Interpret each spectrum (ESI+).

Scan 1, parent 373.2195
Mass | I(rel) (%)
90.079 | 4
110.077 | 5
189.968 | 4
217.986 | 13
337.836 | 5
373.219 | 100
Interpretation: Not annotated. Observed at 1723 s.

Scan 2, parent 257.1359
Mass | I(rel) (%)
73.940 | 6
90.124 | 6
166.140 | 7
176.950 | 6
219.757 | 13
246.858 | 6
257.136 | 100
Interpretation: Unassigned. Observed at 1787 s.

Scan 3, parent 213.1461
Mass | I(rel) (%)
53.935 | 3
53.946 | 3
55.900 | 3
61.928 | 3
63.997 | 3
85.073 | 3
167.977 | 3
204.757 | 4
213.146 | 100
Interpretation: Not annotated. Observed at 1721 s.

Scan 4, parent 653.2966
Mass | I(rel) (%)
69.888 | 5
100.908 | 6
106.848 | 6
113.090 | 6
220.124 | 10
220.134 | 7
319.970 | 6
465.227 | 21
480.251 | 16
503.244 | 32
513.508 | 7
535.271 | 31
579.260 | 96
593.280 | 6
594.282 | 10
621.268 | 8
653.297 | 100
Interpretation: Likely formula C37H40N4O7 ([M+H]+, ion C37H41N4O7+). Estimated probability 0.93. Observed at 1707 s.
Ranked candidates for C37H40N4O7 [M+H]+: C=Cc1c(C)c2cc3nc(c4c5nc(cc6[nH]c(cc1[nH]2)c(C)c6CC)C(C)=C5C(=O)OC4(OC)C(=O)OC)C(CCC(=O)OC)C3C: 0.30; C=Cc1c2[nH]c(c1C)C=C1N=C(C(=C(O)C(=O)OC)C3=NC(=CC4=NC(=C2)C(C)=C4CC)C(C)=C3C(=O)OC)C(CCC(=O)OC)C1C: 0.24; CCC1=C(C=O)c2cc3[nH]c(cc4nc(c5c6[nH]c(cc1n2)c(C)c6C(=O)C5(OC)C(=O)OC)C(CCC(=O)OC)C4C)c(C)c3CC (in silico): 0.03; something else: 0.43
Peak assignments: 653.297 C37H41N4O7+ precursor; 579.260 C34H35N4O5+ (C3H6O2 lost); 535.271 C33H35N4O3+; 220.134 C13H18NO2+; 220.124 C17H16+•

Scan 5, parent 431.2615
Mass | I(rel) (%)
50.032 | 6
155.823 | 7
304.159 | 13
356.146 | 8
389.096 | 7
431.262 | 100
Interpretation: No annotation. Observed at 1748 s.

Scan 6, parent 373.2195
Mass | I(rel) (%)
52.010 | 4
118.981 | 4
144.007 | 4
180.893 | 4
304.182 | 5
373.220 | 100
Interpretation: Unassigned. Observed at 1764 s.

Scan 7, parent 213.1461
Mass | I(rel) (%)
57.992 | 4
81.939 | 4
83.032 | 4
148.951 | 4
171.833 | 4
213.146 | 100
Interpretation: No confident match or formula. Observed at 1741 s.

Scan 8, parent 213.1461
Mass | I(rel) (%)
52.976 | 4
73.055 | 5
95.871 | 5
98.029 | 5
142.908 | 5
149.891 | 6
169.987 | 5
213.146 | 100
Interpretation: No annotation. Observed at 1782 s.

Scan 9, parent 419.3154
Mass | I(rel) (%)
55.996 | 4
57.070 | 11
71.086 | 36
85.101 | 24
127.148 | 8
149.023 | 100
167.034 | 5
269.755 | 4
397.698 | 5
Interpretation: Level 4: C26H43O4+. Observed at 1740 s.
Peak assignments: 167.034 C8H7O4+; 149.023 C8H5O3+; 127.148 C9H19+; 85.101 C6H13+; 71.086 C5H11+; 57.070 C4H9+

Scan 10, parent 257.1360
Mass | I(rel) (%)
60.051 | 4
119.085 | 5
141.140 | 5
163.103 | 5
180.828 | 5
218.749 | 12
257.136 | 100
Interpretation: Unknown. Observed at 1767 s.

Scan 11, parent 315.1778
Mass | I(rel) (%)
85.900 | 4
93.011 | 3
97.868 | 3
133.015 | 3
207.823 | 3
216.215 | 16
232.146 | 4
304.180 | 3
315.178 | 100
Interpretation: Not annotated. Observed at 1734 s.

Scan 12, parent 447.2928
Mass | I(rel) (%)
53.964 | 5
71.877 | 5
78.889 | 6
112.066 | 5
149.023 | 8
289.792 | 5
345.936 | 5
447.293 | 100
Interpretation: No confident match or formula. Observed at 1823 s.

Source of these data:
Source given for the study: environmental samples
Study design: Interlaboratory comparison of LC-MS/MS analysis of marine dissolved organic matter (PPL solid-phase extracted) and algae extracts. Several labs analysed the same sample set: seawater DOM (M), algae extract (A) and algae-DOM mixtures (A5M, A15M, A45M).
Method: laboratory 24
Extract: PPL solid-phase extraction
Material: algae extract 5% in marine DOM
Title: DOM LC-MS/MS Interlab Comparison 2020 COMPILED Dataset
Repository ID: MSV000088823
